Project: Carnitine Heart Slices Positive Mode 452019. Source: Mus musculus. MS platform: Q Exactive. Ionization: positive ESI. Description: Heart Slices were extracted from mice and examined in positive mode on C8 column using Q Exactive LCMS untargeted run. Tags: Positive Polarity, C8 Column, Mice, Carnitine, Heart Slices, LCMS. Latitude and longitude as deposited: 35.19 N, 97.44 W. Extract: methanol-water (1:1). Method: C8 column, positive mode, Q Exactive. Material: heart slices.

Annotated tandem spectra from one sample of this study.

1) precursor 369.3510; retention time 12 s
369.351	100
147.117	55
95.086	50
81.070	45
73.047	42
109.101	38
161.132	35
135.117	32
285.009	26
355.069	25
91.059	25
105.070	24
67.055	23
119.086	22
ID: Ion formula C27H45+; adduct and structure open.
Possible structures (probability): Cholestan-3-One, CC(C)CCCC(C)C1CCC2C3CCC4CC(=O)CCC4(C)C3CCC12C as [M+H-H2O]+, p=0.18 | 5-beta-cholestan-3-beta,6-beta-diol, CC(C)CCCC(C)C1CCC2C3CC(O)C4CC(O)CCC4(C)C3CCC12C as [M+H-2H2O]+, p=0.07 | 5beta-cholestane-3alpha,7alpha-diol, CC(C)CCCC(C)C1CCC2C3C(O)CC4CC(O)CCC4(C)C3CCC12C as [M+H-2H2O]+, p=0.06 | 5alpha-Hydroxycholesterol, CC(C)CCCC(C)C1CCC2C3CCC4(O)CC(O)CCC4(C)C3CCC12C as [M+H-2H2O]+, p=0.06 | CC(C)CCCC(C)C1CCC2C3CCC4CC(O)CC(O)C4(C)C3CCC12C as [M+H-2H2O]+, p=0.05 | none of these, p=0.58

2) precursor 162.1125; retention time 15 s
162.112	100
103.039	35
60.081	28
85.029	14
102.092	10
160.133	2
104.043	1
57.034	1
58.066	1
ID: Ion formula C7H16NO3+; adduct and structure open.

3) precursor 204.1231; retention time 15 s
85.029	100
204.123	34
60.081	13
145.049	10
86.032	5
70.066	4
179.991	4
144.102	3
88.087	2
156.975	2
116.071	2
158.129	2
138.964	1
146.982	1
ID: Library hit: Acetylcarnitine; C9H18NO4; [M]+; CC(=O)OC(CC(=O)O)C[N+](C)(C)C. In shorthand, CAR 2:0.

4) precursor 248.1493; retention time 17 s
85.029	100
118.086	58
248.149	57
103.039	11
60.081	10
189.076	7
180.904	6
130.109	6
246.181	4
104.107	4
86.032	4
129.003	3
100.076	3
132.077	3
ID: Lipid: CAR 4:0;O (C11H21NO5, [M+H]+).

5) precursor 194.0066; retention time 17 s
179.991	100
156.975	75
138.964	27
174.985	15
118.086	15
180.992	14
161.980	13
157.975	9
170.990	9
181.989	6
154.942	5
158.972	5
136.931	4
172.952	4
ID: Unknown.

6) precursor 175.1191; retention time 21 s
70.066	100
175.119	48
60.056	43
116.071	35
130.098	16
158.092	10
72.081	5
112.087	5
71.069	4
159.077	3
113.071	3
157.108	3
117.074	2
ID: Neutral formula C6H14N4O2 ([M+H]+); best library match Arginine, SMILES C(CNC(=N)N)CC(N)C(=O)O. Class: Organic acids and derivatives > Carboxylic acids and derivatives.

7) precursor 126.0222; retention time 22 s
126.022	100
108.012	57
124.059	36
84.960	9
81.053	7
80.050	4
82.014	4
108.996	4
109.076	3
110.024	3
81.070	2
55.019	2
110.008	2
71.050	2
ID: [M+H]+ of C2H7NO3S: Taurine, NCCS(=O)(=O)O. Class: Organic sulfonic acids and derivatives.
Possible structures for C2H7NO3S [M+H]+ (probability): Taurine, NCCS(=O)(=O)O, p=0.94 | none of these, p=0.06

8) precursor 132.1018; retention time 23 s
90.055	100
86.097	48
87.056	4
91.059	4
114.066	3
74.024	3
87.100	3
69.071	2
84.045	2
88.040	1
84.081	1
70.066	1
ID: Ion formula C6H14NO2+; adduct and structure open. Class: Carboxylic acids and derivatives.

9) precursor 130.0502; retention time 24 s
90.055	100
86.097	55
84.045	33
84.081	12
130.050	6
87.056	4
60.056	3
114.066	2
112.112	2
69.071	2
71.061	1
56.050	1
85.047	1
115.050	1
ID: Ion formula C5H8NO3+; adduct and structure open. Class: Carboxylic acids and derivatives.
Possible structures (probability): Pyroglutamic acid, O=C1CCC(C(=O)O)N1 as [M+H]+, p=0.30 | glutamic acid, NC(CCC(=O)O)C(=O)O as [M+H-H2O]+, p=0.04 | none of these, p=0.66

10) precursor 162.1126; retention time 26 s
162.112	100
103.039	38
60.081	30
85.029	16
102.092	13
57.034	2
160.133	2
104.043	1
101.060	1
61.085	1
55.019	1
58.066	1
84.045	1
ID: Ion formula C7H16NO3+; adduct and structure open. Class: Organonitrogen compounds.

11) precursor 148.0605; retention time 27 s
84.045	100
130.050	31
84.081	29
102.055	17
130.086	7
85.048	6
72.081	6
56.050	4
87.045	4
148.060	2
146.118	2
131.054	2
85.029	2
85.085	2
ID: Neutral formula C5H9NO4 ([M+H]+); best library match glutamic acid, SMILES NC(CCC(=O)O)C(=O)O. Compound class: Organic acids and derivatives > Carboxylic acids and derivatives.

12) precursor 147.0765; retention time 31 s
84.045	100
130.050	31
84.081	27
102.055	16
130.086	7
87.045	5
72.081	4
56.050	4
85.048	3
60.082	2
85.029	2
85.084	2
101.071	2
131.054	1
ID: Putatively Glutamine (C5H10N2O3, [M+H]+): N=C(O)CCC(N)C(=O)O

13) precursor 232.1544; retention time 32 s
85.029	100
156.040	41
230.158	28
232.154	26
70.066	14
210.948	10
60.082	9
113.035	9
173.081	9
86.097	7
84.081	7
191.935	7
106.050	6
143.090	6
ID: Lipid: CAR 4:0 (C11H21NO4, [M+H]+).

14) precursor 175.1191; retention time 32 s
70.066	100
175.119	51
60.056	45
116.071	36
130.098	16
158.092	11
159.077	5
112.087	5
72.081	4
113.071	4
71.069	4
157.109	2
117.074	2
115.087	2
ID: Putatively Arginine (C6H14N4O2, [M+H]+): N=C(N)NCCCC(N)C(=O)O

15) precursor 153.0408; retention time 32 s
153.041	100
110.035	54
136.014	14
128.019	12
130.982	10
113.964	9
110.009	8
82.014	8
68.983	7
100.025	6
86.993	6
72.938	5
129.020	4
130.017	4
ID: Ion C5H5N4O2+, likely [M+H]+ of C5H4N4O2; structure open.
Possible structures for C5H4N4O2 [M+H]+ (probability): Oxypurinol, O=c1nc2[nH][nH]cc-2c(=O)[nH]1, p=0.28 | 3-hydroxy-7H-purin-6-one, O=c1ncn(O)c2nc[nH]c12, p=0.04 | none of these, p=0.68

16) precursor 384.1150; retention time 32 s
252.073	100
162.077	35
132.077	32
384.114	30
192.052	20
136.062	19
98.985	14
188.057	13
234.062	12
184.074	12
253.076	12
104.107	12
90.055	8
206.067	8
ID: Level 3: C14H17N5O8 | [M+H]+ | S-N6-succinyladenosine or isomer | C(=O)(O)CC(Nc1ncnc2c1ncn2C1OC(CO)C(O)C1O)C(=O)O. Class: Nucleosides, nucleotides, and analogues / Purine nucleosides.

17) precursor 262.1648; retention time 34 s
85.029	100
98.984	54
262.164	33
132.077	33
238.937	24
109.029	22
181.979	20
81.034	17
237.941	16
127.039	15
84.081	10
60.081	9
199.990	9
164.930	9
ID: CAR 5:0;O, C12H23NO5, [M+H]+; acylcarnitine by its class-specific fragments.

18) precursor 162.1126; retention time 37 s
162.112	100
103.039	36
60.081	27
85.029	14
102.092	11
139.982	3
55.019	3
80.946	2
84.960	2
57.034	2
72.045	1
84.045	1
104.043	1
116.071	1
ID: Putatively Carnitine (C7H15NO3, [M+H]+): [O-]C(=O)CC(O)C[N+](C)(C)C. Belongs to Organic nitrogen compounds / Organonitrogen compounds.

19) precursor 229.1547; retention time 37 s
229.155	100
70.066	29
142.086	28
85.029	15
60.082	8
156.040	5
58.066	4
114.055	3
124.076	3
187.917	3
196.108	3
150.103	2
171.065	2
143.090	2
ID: Ion formula C11H21N2O3+; adduct and structure open.
Possible structures for C11H20N2O3 [M]+ (probability): Tmap, CC(C(=O)N1CCCC1C(=O)[O-])[N+](C)(C)C, p=0.30 | none of these, p=0.70

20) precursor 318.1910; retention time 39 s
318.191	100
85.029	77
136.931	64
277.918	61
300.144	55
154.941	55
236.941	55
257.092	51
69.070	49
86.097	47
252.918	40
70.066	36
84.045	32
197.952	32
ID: Lipid: CAR 8:1;O2 (C15H27NO6, [M+H]+).

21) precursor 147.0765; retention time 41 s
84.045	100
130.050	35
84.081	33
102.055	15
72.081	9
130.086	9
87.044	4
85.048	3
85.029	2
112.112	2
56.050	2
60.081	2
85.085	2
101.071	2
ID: Neutral formula C5H10N2O3 ([M+H]+); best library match Glutamine, SMILES N=C(O)CCC(N)C(=O)O. Compound class: Organic acids and derivatives / Carboxylic acids and derivatives.

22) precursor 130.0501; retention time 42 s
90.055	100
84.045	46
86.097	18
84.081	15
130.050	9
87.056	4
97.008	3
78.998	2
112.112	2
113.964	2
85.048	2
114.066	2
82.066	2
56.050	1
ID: Ion formula C5H8NO3+; adduct and structure open. Class: Carboxylic acids and derivatives.
Possible structures (probability): Pyroglutamic acid, O=C1CCC(C(=O)O)N1 as [M+H]+, p=0.30 | glutamic acid, NC(CCC(=O)O)C(=O)O as [M+H-H2O]+, p=0.04 | none of these, p=0.66

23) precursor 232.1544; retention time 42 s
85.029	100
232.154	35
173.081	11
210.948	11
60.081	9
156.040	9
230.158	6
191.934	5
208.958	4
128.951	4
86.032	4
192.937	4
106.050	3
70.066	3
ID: CAR 4:0, C11H21NO4, [M+H]+; acylcarnitine by its class-specific fragments.

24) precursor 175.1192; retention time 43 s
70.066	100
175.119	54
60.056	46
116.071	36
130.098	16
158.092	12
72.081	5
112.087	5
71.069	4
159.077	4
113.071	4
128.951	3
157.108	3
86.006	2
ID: [M+H]+ of Arginine (C6H14N4O2); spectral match. N=C(N)NCCCC(N)C(=O)O. (Organic acids and derivatives / Carboxylic acids and derivatives)

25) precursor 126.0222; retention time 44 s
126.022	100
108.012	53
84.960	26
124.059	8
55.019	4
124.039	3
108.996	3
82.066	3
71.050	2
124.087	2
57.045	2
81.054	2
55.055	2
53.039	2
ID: [M+H]+ of C2H7NO3S: Taurine, NCCS(=O)(=O)O. Class: Organic sulfonic acids and derivatives.
Possible structures for C2H7NO3S [M+H]+ (probability): Taurine, NCCS(=O)(=O)O, p=0.93 | none of these, p=0.07

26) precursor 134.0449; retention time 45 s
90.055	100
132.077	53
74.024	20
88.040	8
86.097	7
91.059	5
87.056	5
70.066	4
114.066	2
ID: Ion C4H8NO4+, likely [M+H]+ of C4H7NO4; structure open. Class: Carboxylic acids and derivatives.
Possible structures for C4H7NO4 [M+H]+ (probability): 2-(carboxyamino)propanoic acid, CC(NC(=O)O)C(=O)O, p=0.14 | Aspartic acid, NC(CC(=O)O)C(=O)O, p=0.06 | 2-[carboxy(methyl)amino]acetic acid, CN(CC(=O)O)C(=O)O, p=0.04 | none of these, p=0.76

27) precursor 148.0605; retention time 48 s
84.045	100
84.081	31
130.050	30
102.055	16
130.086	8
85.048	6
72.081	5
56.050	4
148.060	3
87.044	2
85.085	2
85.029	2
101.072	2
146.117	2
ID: C5H9NO4, [M+H]+: glutamic acid or an isomer (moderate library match). NC(CCC(=O)O)C(=O)O. Belongs to Carboxylic acids and derivatives.

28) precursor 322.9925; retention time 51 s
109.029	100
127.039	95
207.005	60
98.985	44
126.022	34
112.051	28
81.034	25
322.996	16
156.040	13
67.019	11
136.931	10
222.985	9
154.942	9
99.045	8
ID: Ion formula C6H13O11P2+; adduct and structure open.
Possible structures (probability): Fosfructose, O=P(O)(O)OCC1OC(O)(COP(=O)(O)O)C(O)C1O as [M+H-H2O]+, p=0.30 | 1,6-di-O-phosphono-fructose, O=C(COP(=O)(O)O)C(O)C(O)C(O)COP(=O)(O)O as [M+H-H2O]+, p=0.07 | O=P(O)(O)OCC1OC2(COP(=O)(O)O2)C(O)C1O as [M+H]+, p=0.04 | none of these, p=0.59

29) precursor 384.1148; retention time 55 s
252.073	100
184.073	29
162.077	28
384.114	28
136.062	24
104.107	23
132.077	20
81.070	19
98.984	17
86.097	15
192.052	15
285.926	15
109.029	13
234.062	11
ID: [M+H]+ of C14H17N5O8: S-N6-succinyladenosine, O=C(O)CC(Nc1ncnc2c1ncn2C1OC(CO)C(O)C1O)C(=O)O.
Possible structures for C14H17N5O8 [M+H]+ (probability): S-N6-succinyladenosine, O=C(O)CC(Nc1ncnc2c1ncn2C1OC(CO)C(O)C1O)C(=O)O, p=0.91 | none of these, p=0.09

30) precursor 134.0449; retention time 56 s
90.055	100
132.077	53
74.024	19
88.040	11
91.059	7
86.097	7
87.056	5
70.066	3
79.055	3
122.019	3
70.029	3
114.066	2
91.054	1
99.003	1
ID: Ion C4H8NO4+, likely [M+H]+ of C4H7NO4; structure open. Class: Carboxylic acids and derivatives.
Possible structures for C4H7NO4 [M+H]+ (probability): 2-(carboxyamino)propanoic acid, CC(NC(=O)O)C(=O)O, p=0.14 | Aspartic acid, NC(CC(=O)O)C(=O)O, p=0.06 | 2-[carboxy(methyl)amino]acetic acid, CN(CC(=O)O)C(=O)O, p=0.04 | none of these, p=0.76

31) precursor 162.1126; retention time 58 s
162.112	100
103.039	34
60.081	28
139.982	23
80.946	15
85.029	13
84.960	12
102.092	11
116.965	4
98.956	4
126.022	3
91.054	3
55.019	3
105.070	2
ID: Ion formula C7H16NO3+; adduct and structure open.

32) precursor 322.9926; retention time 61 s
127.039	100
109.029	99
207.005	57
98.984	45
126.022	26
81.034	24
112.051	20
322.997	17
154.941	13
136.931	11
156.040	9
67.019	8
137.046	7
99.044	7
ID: Ion formula C6H13O11P2+; adduct and structure open. Class: Organooxygen compounds.
Possible structures (probability): Fosfructose, O=P(O)(O)OCC1OC(O)(COP(=O)(O)O)C(O)C1O as [M+H-H2O]+, p=0.30 | 1,6-di-O-phosphono-fructose, O=C(COP(=O)(O)O)C(O)C(O)C(O)COP(=O)(O)O as [M+H-H2O]+, p=0.07 | O=P(O)(O)OCC1OC2(COP(=O)(O)O2)C(O)C1O as [M+H]+, p=0.04 | none of these, p=0.59

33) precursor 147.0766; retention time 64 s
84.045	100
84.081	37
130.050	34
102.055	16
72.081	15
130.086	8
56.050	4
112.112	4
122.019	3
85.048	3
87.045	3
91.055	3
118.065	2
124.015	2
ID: [M+H]+ of C5H10N2O3: Glutamine, NC(=O)CCC(N)C(=O)O. Class: Carboxylic acids and derivatives.
Possible structures for C5H10N2O3 [M+H]+ (probability): Glutamine, NC(=O)CCC(N)C(=O)O, p=0.91 | none of these, p=0.09
